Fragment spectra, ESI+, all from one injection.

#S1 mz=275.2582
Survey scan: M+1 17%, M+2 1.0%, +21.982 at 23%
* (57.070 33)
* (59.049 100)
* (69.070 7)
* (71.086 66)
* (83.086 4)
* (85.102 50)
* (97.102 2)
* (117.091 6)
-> Likely formula C16H34O3 ([M+H]+, ion C16H35O3+). Retention time: 252 s. Collision energy 35.
Chance of each structure for C16H34O3 [M+H]+: 1-(1-decoxypropan-2-yloxy)propan-2-ol, CCCCCCCCCCOCC(C)OCC(C)O (0.11) | CC(C)CCCC(C)CCOCC(C)OCC(C)O (in silico) (0.08) | none of these (0.81)
Peak assignments: 117.091 C6H13O2+ | 85.102 C6H13+ | 71.086 C5H11+ | 69.070 C5H9+ | 59.049 C3H7O+ | 57.070 C4H9+

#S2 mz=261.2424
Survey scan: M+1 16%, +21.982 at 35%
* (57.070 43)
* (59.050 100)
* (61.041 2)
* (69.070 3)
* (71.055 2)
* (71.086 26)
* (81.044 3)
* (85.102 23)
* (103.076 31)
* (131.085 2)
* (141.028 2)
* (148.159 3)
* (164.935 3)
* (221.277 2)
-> Likely formula C15H32O3 ([M+H]+, ion C15H33O3+). Likely class: Organooxygen compounds. Retention time: 253 s. Collision energy 35.
Chance of each structure for C15H32O3 [M+H]+: 1-[2-(2-methoxyethoxy)ethoxy]decane, CCCCCCCCCCOCCOCCOC (0.45) | none of these (0.55)
Peak assignments: 103.076 C5H11O2+ | 85.102 C6H13+ | 71.086 C5H11+ | 59.050 C3H7O+ | 57.070 C4H9+

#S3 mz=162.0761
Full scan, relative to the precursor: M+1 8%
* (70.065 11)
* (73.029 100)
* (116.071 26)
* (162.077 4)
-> The ion is C6H12NO4+. Retention time: 253 s. Collision energy 35.
Peak assignments: 162.077 precursor | 116.071 C5H10NO2+ (CH2O2 lost) | 73.029 C3H5O2+ (C3H7NO2 lost) | 70.065 C4H8N+ (C2H4O4 lost)

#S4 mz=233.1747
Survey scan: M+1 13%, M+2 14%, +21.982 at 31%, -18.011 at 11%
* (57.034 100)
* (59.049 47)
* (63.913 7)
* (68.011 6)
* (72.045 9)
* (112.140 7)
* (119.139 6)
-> The ion is C12H25O4+. Retention time: 253 s. Collision energy 35.
Chance of each structure: C=CCOCC(C)OCC(C)OCC(C)O as [M+H]+ (0.05) | Tetrapropylene glycol, CC(O)COC(C)COC(C)COC(C)CO as [M+H-H2O]+ (0.05) | none of these (0.90)
Peak assignments: 59.049 C3H7O+ | 57.034 C3H5O+

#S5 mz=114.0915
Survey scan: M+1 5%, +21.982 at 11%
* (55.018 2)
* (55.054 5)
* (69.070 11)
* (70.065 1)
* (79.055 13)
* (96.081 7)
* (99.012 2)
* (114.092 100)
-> The ion is C6H12NO+. Retention time: 254 s. Collision energy 35.
Peak assignments: 114.092 precursor | 96.081 C6H10N+ (H2O lost) | 79.055 C6H7+ (H2O + NH3 lost) | 70.065 C4H8N+ (C2H4O lost) | 69.070 C5H9+ (CH3NO lost) | 55.054 C4H7+ (C2H5NO lost) | 55.018 C3H3O+ (C3H9N lost)

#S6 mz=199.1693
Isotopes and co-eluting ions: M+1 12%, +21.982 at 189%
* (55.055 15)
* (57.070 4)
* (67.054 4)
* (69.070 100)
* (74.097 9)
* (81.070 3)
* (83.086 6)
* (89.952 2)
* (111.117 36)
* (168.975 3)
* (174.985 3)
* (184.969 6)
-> The ion is C12H23O2+. Retention time: 255 s. Collision energy 35.
Peak assignments: 111.117 C8H15+ (C4H8O2 lost) | 83.086 C6H11+ | 69.070 C5H9+ | 67.054 C5H7+ | 57.070 C4H9+ | 55.055 C4H7+

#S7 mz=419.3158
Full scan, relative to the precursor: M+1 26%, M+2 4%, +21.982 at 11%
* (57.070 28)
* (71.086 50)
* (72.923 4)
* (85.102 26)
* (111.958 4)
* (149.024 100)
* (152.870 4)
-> Level 4: C26H42O4 | [M+H]+. Retention time: 255 s. Collision energy 35.
Peak assignments: 149.024 C8H5O3+ | 85.102 C6H13+ | 71.086 C5H11+ | 57.070 C4H9+

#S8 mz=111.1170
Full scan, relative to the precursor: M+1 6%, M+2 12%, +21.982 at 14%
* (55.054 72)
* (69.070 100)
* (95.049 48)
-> The ion is C8H15+. Retention time: 255 s. Collision energy 35.
Peak assignments: 69.070 C5H9+ (C3H6 lost) | 55.054 C4H7+ (C4H8 lost)

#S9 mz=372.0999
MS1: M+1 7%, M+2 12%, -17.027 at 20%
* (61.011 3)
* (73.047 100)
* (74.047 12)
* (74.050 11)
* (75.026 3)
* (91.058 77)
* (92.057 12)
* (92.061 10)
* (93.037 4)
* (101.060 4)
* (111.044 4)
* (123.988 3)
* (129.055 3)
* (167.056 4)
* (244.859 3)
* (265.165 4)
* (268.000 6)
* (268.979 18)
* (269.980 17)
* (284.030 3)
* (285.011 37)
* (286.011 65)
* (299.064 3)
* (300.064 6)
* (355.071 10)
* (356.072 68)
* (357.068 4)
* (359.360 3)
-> Not annotated. Retention time: 256 s. Collision energy 35.

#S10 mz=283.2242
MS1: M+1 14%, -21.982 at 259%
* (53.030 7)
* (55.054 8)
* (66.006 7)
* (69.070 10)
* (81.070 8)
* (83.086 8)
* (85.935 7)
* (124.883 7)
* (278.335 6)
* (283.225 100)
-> Likely formula C15H32O3 ([M+Na]+, ion C15H32NaO3+). Likely class: Organooxygen compounds. This ion alone may not settle the call. Retention time: 257 s. Collision energy 35.
Peak assignments: 283.225 precursor | 83.086 C6H11+ | 81.070 C6H9+ | 69.070 C5H9+ | 55.054 C4H7+

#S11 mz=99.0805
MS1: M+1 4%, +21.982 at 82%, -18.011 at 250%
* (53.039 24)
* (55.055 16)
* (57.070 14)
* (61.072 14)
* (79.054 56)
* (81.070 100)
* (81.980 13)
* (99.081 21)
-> Likely formula C6H10O ([M+H]+, ion C6H11O+). Retention time: 257 s. Collision energy 35.
Chance of each structure for C6H10O [M+H]+: Cyclohexanone, O=C1CCCCC1 (0.21) | 3-methylcyclopentanone, CC1CCC(=O)C1 (0.08) | 4-hexen-3-one, CC=CC(=O)CC (0.07) | none of these (0.64)
Peak assignments: 99.081 precursor | 81.070 C6H9+ (H2O lost) | 57.070 C4H9+ (C2H2O lost) | 55.055 C4H7+ (C2H4O lost) | 53.039 C4H5+ (C2H6O lost)

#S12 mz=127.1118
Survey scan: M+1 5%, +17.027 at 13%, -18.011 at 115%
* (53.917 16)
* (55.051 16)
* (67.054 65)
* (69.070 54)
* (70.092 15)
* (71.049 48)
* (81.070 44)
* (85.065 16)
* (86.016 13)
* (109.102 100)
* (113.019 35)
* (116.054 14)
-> Likely formula C8H14O ([M+H]+, ion C8H15O+). Retention time: 257 s. Collision energy 35.
Peak assignments: 109.102 C8H13+ (H2O lost) | 85.065 C5H9O+ (C3H6 lost) | 81.070 C6H9+ (C2H6O lost) | 71.049 C4H7O+ (C4H8 lost) | 69.070 C5H9+ (C3H6O lost) | 67.054 C5H7+ (C3H8O lost)

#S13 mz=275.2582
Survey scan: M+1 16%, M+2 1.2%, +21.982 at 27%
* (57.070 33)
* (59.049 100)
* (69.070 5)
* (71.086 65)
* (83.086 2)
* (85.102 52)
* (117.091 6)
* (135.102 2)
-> Likely formula C16H34O3 ([M+H]+, ion C16H35O3+). Retention time: 257 s. Collision energy 35.
Chance of each structure for C16H34O3 [M+H]+: 1-(1-decoxypropan-2-yloxy)propan-2-ol, CCCCCCCCCCOCC(C)OCC(C)O (0.11) | CC(C)CCCC(C)CCOCC(C)OCC(C)O (in silico) (0.08) | none of these (0.81)
Peak assignments: 117.091 C6H13O2+ | 85.102 C6H13+ | 71.086 C5H11+ | 69.070 C5H9+ | 59.049 C3H7O+ | 57.070 C4H9+

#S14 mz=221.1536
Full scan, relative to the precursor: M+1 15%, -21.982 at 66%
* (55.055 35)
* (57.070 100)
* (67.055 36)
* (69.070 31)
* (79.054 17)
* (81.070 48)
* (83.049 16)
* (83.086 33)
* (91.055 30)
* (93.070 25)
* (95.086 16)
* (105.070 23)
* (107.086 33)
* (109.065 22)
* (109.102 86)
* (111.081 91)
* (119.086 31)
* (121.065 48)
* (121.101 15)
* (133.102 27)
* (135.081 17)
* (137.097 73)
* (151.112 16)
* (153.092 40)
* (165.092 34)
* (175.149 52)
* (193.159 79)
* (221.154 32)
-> The ion is C14H21O2+. Retention time: 258 s. Collision energy 35.
Peak assignments: 221.154 precursor | 193.159 C13H21O+ (CO lost) | 175.149 C13H19+ (CH2O2 lost) | 165.092 C10H13O2+ (C4H8 lost) | 153.092 C9H13O2+ (C5H8 lost) | 151.112 C10H15O+ (C4H6O lost) | 137.097 C9H13O+ (C5H8O lost) | 135.081 C9H11O+ (C5H10O lost) | 133.102 C10H13+ (C4H8O2 lost) | 121.101 C9H13+ | 121.065 C8H9O+ | 119.086 C9H11+ | 111.081 C7H11O+ | 109.102 C8H13+ | 109.065 C7H9O+ | 107.086 C8H11+ | 105.070 C8H9+ | 95.086 C7H11+ | 93.070 C7H9+ | 91.055 C7H7+ | 83.086 C6H11+ | 83.049 C5H7O+ | 81.070 C6H9+ | 79.054 C6H7+ | 69.070 C5H9+ | 67.055 C5H7+ | 57.070 C4H9+ | 55.055 C4H7+

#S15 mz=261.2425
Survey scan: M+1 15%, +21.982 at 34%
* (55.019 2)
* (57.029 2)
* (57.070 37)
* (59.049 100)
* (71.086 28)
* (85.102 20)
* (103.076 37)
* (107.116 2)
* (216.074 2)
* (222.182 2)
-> Likely formula C15H32O3 ([M+H]+, ion C15H33O3+). Likely class: Organooxygen compounds. Retention time: 258 s. Collision energy 35.
Chance of each structure for C15H32O3 [M+H]+: 1-[2-(2-methoxyethoxy)ethoxy]decane, CCCCCCCCCCOCCOCCOC (0.45) | none of these (0.55)
Peak assignments: 103.076 C5H11O2+ | 85.102 C6H13+ | 71.086 C5H11+ | 59.049 C3H7O+ | 57.070 C4H9+

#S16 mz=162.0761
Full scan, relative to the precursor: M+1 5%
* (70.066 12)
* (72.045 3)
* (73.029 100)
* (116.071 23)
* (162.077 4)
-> The ion is C6H12NO4+. Retention time: 258 s. Collision energy 35.
Peak assignments: 162.077 precursor | 116.071 C5H10NO2+ (CH2O2 lost) | 73.029 C3H5O2+ (C3H7NO2 lost) | 70.066 C4H8N+ (C2H4O4 lost)

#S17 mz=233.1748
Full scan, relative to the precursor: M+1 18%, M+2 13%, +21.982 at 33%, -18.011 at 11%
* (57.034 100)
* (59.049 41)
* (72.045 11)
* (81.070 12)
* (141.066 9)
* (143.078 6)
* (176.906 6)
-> The ion is C12H25O4+. Retention time: 258 s. Collision energy 35.
Chance of each structure: C=CCOCC(C)OCC(C)OCC(C)O as [M+H]+ (0.05) | Tetrapropylene glycol, CC(O)COC(C)COC(C)COC(C)CO as [M+H-H2O]+ (0.05) | none of these (0.90)
Peak assignments: 81.070 C6H9+ | 59.049 C3H7O+ | 57.034 C3H5O+

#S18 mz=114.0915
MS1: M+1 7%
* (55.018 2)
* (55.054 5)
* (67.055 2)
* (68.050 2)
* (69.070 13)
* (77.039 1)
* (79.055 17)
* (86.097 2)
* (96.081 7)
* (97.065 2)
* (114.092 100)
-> The ion is C6H12NO+. Retention time: 260 s. Collision energy 35.
Peak assignments: 114.092 precursor | 97.065 C6H9O+ (NH3 lost) | 96.081 C6H10N+ (H2O lost) | 86.097 C5H12N+ (CO lost) | 79.055 C6H7+ (H2O + NH3 lost) | 69.070 C5H9+ (CH3NO lost) | 68.050 C4H6N+ (C2H6O lost) | 67.055 C5H7+ (CH5NO lost) | 55.054 C4H7+ (C2H5NO lost) | 55.018 C3H3O+ (C3H9N lost)

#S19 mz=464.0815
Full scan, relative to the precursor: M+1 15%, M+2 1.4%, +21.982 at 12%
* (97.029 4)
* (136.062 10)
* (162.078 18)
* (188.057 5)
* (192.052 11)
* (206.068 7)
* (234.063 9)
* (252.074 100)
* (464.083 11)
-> Level 2: 2-[[9-[(2S,3S,4R,5R)-3,4-dihydroxy-5-(phosphonooxymethyl)oxolan-2-yl]purin-6-yl]amino]butanedioic acid | C14H18N5O11P | [M+H]+ | O=C(O)CC(Nc1ncnc2c1ncn2C1OC(COP(=O)(O)O)C(O)C1O)C(=O)O. Belongs to Nucleosides, nucleotides, and analogues / Purine nucleotides. Retention time: 260 s. Collision energy 35.
Peak assignments: 464.083 precursor | 252.074 C9H10N5O4+ (piece *n1cnc2c(NC(CC(=O)O)C(=O)O)ncnc21) | 188.057 C8H6N5O+ | 162.078 C7H8N5+ | 136.062 C5H6N5+ protonated adenine | 97.029 C5H5O2+

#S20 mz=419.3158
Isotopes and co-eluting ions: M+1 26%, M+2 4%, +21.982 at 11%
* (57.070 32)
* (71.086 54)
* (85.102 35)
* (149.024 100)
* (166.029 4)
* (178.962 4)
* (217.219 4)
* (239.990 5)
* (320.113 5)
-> Formula only (level 4): C26H42O4, [M+H]+. Retention time: 260 s. Collision energy 35.
Peak assignments: 149.024 C8H5O3+ | 85.102 C6H13+ | 71.086 C5H11+ | 57.070 C4H9+

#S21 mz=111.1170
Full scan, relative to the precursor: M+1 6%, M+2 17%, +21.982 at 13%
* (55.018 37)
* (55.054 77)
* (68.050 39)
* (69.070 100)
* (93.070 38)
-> The ion is C8H15+. Retention time: 260 s. Collision energy 35.
Peak assignments: 69.070 C5H9+ (C3H6 lost) | 55.054 C4H7+ (C4H8 lost)

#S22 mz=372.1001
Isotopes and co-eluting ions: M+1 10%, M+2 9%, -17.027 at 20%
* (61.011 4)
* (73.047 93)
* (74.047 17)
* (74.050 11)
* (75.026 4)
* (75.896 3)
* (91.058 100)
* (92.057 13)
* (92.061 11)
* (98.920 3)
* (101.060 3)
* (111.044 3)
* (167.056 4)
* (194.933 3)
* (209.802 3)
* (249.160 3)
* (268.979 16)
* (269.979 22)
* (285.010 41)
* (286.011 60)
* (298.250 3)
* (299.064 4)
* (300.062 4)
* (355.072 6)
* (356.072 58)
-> Not annotated. Retention time: 262 s. Collision energy 35.

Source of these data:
Species: Vibrio cholerae
Acquired on: Thermo Fusion Orbitrap
Sample: method: rp pos; material: bacterial cells; strain: N16961 background; sample source: Bacterial origin; factor: mutanat
Data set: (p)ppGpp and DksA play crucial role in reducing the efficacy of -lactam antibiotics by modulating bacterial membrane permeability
